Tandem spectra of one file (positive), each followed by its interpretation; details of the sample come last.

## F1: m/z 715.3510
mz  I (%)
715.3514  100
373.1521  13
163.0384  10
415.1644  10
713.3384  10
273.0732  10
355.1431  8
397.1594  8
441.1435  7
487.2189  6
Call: Formula only (level 4): C38H44F2N8O4, [M+H]+. tR 4.8 min.

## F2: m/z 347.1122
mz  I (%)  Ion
183.0282  100  C8H7O5+
191.0700  53  C11H11O3+
163.0746  12  C10H11O2+
168.0036  9
347.1112  7  C18H19O7+ (precursor)
151.0744  6
192.0748  5
184.0313  5
209.0431  3  C10H9O5+
176.0481  3
Call: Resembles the [M+H]+ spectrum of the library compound (COc1ccc2c(c1)OC(c1cccc(OC)c1OC)CC2=O, m/z 315.1227); the precursor differs by +O2. Formula C18H18O7, [M+H]+. The formula is firmer than the structure. tR 5.1 min.

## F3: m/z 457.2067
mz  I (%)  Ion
133.1006  100  C10H13+
137.0957  83  C9H13O+
191.1426  54  C13H19O+
149.1319  17  C11H17+
135.0798  17  C9H11O+
173.1318  13  C13H17+
134.1039  13
107.0852  13  C8H11+
121.1007  12  C9H13+
138.0990  10
Call: Ion formula C22H33O10+; adduct and structure open. Class: Fatty Acyls. tR 4.3 min.

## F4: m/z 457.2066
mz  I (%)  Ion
133.1005  100  C10H13+
137.0954  85  C9H13O+
191.1424  45  C13H19O+
149.1316  19  C11H17+
135.0801  13  C9H11O+
134.1040  11
107.0848  11  C8H11+
173.1320  10  C13H17+
121.1010  9  C9H13+
138.0986  9
Call: Ion formula C22H33O10+; adduct and structure open. Class: Fatty Acyls. tR 4.3 min.

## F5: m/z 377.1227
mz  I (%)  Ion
201.0900  100  C13H13O2+
273.1117  25  C16H17O4+
214.0616  19  C13H10O3+•
227.1066  18  C15H15O2+
161.0591  18  C10H9O2+
187.0742  14  C12H11O2+
202.0941  14
232.0723  13  C13H12O4+•
186.0669  12  C12H10O2+•
229.0849  11  C14H13O3+
Call: Ion C19H21O8+, likely [M+H]+ of C19H20O8; structure open. tR 4.5 min.

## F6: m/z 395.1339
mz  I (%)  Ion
201.0907  100  C13H13O2+
187.0750  98  C12H11O2+
177.0901  84  C11H13O2+
189.0896  82  C12H13O2+
175.0747  80  C11H11O2+
255.1021  37
227.1049  34  C15H15O2+
157.0629  31
148.0509  30  C9H8O2+•
161.0587  29  C10H9O2+
Call: Ion C19H23O9+, likely [M+H]+ of C19H22O9; structure open. tR 4.5 min.

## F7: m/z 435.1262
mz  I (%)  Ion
435.1259  100  C19H24NaO10+ (precursor)
391.1363  100  C18H24NaO8+ loss of CO2
349.1267  26  C18H21O7+ loss of CH3NaO3
392.1399  20
271.0413  9  C9H12NaO8+
227.0528  7
301.0727  5
350.1300  4
186.0638  4
373.1239  4
Call: Ion C19H24NaO10+, likely [M+Na]+ of C19H24O10; structure open. tR 4.5 min.
Chance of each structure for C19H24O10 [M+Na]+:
C=CCc1ccc(OC2OC(COC(=O)CC(=O)O)C(O)C(O)C2O)c(OC)c1 (0.45)
not listed (0.55)

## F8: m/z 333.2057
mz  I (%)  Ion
121.1006  100  C9H13+
149.0952  61  C10H13O+
227.1416  25  C16H19O+
215.1417  24  C15H19O+
163.1105  22  C11H15O+
151.1105  22  C10H15O+
145.1002  21  C11H13+
175.1113  21  C12H15O+
159.1161  21  C12H15+
138.1023  20
Call: Ion formula C20H29O4+; adduct and structure open. tR 5.7 min.

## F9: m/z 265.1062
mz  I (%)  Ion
145.0643  100  C10H9O+
190.0619  95  C11H10O3+•
173.0589  56  C11H9O2+ loss of C3H8O3
217.0860  44  C13H13O3+ loss of CH4O2
117.0687  24  C9H9+
155.0612  21
156.0573  19  C11H8O+•
115.0524  16
127.0547  13  C10H7+
146.0667  12
Call: Ion formula C14H17O5+; adduct and structure open. tR 4.1 min.
Chance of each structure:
COC(=O)C=CC=Cc1cc(OC)c(O)c(OC)c1 as [M+H]+ (0.06)
COc1cc(C2OCC3C(O)OCC23)cc(OC)c1O as [M+H-H2O]+ (0.05)
not listed (0.89)

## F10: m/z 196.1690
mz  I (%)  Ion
81.0700  100  C6H9+
137.1312  34  C10H17+ loss of C2H5NO
95.0849  34  C7H11+
79.0537  30  C6H7+
135.0420  21
107.0485  17  C7H7O+ loss of C5H15N
196.1693  13  C12H22NO+ (precursor)
93.0690  10  C7H9+
138.1291  8
82.0720  5
Call: Ion formula C12H22NO+; adduct and structure open. tR 5.4 min.

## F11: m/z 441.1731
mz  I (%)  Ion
441.1719  100  C19H30NaO10+ (precursor)
289.0514  89  C9H14NaO9+
397.1815  35  C18H30NaO8+ loss of CO2
355.1712  21  C16H28NaO7+ loss of C3H2O3
245.0618  13  C8H14NaO7+
271.0408  10  C9H12NaO8+
287.0362  9  C9H12NaO9+
423.1643  7
240.0679  7
398.1908  6
Call: Ion C19H30NaO10+, likely [M+Na]+ of C19H30O10; structure open. tR 4.0 min.
Chance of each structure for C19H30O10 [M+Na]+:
CC(C)C1=CC(OC2OC(COC(=O)CC(=O)O)C(O)C(O)C2O)C(C)(O)CC1 (0.17)
C=CC(C)(O)CCC=C(C)COC1OC(COC(=O)CC(=O)O)C(O)C(O)C1O (in silico) (0.05)
not listed (0.78)

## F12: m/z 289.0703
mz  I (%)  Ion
153.0177  100  C7H5O4+
163.0384  49  C9H7O3+
135.0434  13  C8H7O2+
145.0278  12  C9H5O2+
289.0700  9  C15H13O6+ (precursor)
154.0206  7
117.0329  7  C8H5O+
164.0415  4
179.0330  4  C9H7O4+
123.0435  3
Call: [M+H]+, C15H12O6, O=C1CC(c2ccc(O)c(O)c2)Oc2cc(O)cc(O)c21, Eriodictyol [level 2] Could also be O=C1c2cc(O)cc(O)c2OCC1c1ccc(O)c(O)c1. Class: Phenylpropanoids and polyketides > Flavonoids. tR 4.4 min.

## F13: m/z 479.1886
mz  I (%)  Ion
479.1883  100  C22H32NaO10+ (precursor)
435.1989  87  C21H32NaO8+ loss of CO2
393.1882  38
436.2019  21
289.0523  20
231.1356  16
417.1885  9  C21H30NaO7+ loss of CH2O3
271.0445  9  C11H11O8+
409.1548  7
394.1923  7
Call: Ion C22H32NaO10+, likely [M+Na]+ of C22H32O10; structure open. tR 4.3 min.
Chance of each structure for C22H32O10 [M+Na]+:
CC1=CC(=O)CC(C)(C)C1C=CC(C)OC1OC(COC(=O)CC(=O)O)C(O)C(O)C1O (in silico) (0.19)
not listed (0.81)

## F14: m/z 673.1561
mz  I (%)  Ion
163.0384  100  C9H7O3+
493.1139  15  C26H21O10+
285.0757  11  C16H13O5+
313.0700  9  C17H13O6+
164.0425  9
145.0278  6  C9H5O2+
494.1154  4
268.0709  4
135.0427  4
401.1015  4
Call: Ion C35H29O14+, likely [M+H]+ of C35H28O14; structure open. tR 5.2 min.
Chance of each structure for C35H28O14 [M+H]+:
O=C(C=Cc1ccc(O)c(O)c1)OC(Cc1ccc(O)c2c1C(C(=O)OC=Cc1ccc(O)c(O)c1)C(c1ccc(O)c(O)c1)O2)C(=O)O (in silico) (0.11)
not listed (0.89)

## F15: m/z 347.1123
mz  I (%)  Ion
183.0278  100  C8H7O5+
191.0694  55  C11H11O3+
163.0745  14  C10H11O2+
347.1109  10  C18H19O7+ (precursor)
168.0050  9
184.0315  7
192.0730  5
151.0759  4
137.0222  3
209.0453  3
Call: Ion C18H19O7+, likely [M+H]+ of C18H18O7; structure open. tR 5.1 min.

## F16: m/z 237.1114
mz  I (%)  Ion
174.0670  100  C11H10O2+•
158.0712  60  C11H10O+•
129.0687  60  C10H9+
189.0899  49  C12H13O2+ loss of CH4O2
157.0639  40  C11H9O+ loss of C2H8O3
141.0688  40  C11H9+ loss of C2H8O4
128.0612  35  C10H8+•
175.0723  33
201.0909  30  C13H13O2+ loss of 2 H2O
159.0801  26  C11H11O+ loss of C2H6O3
Call: Ion C13H17O4+, likely [M+H]+ of C13H16O4; structure open. tR 4.0 min.
Chance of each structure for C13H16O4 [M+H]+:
COc1cc(C2OCC3COCC32)ccc1O (0.11)
7,7-bis(hydroxymethyl)-3-methoxy-8H-naphthalen-2-ol, COc1cc2c(cc1O)CC(CO)(CO)C=C2 (0.03)
not listed (0.86)

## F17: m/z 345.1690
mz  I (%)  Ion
177.0903  100  C11H13O2+
137.0589  55
163.0746  23  C10H11O2+
151.0749  20  C9H11O2+
131.0485  15  C9H7O+
178.0934  12
195.1004  12  C11H15O3+
175.0735  7  C11H11O2+
162.0675  4
138.0628  4
Call: Ion C20H25O5+, likely [M+H]+ of C20H24O5; structure open. tR 4.1 min.

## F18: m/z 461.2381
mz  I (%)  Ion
177.1631  100  C13H21+
121.1007  31  C9H13+
195.1740  16  C13H23O+
178.1666  15
107.0846  14  C8H11+
137.1322  9  C10H17+
135.1162  9  C10H15+
95.0854  9  C7H11+
213.1844  7  C13H25O2+
127.0382  7  C6H7O3+
Call: Ion formula C22H37O10+; adduct and structure open. tR 4.2 min.

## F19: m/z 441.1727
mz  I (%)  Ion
441.1733  100  C19H30NaO10+ (precursor)
397.1840  75  C18H30NaO8+ loss of CO2
289.0514  61  C9H14NaO9+
355.1713  26  C16H28NaO7+ loss of C3H2O3
398.1872  18
287.0379  14
423.1625  13  C19H28NaO9+ loss of H2O
195.0668  9
379.1742  9
245.0641  9  C10H13O7+
Call: Ion C19H30NaO10+, likely [M+Na]+ of C19H30O10; structure open. tR 4.0 min.
Chance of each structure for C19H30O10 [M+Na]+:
CC(C)C1=CC(OC2OC(COC(=O)CC(=O)O)C(O)C(O)C2O)C(C)(O)CC1 (0.12)
C=CC(C)(O)CCC=C(C)COC1OC(COC(=O)CC(=O)O)C(O)C(O)C1O (in silico) (0.08)
not listed (0.80)

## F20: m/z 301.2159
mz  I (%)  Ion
253.1954  100  C19H25+ loss of CH4O2
155.0851  74  C12H11+
197.1318  73  C15H17+
211.1468  50  C16H19+ loss of C4H10O2
159.1159  45  C12H15+
169.1004  44  C13H13+
95.0851  39  C7H11+
131.0847  34  C10H11+
147.1168  32  C11H15+
183.1160  32  C14H15+
Call: Ion formula C20H29O2+; adduct and structure open. tR 5.6 min.

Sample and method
Organism listed for the study: Homo sapiens
Mass spectrometer: maXis
Sample metadata: method: C18 RP-UHPLC, positive polarity, Bruker maXis Impact; extract: ethanol; material: oregano
Study: CIAO C18-LC-MS/MS Positive Polarity
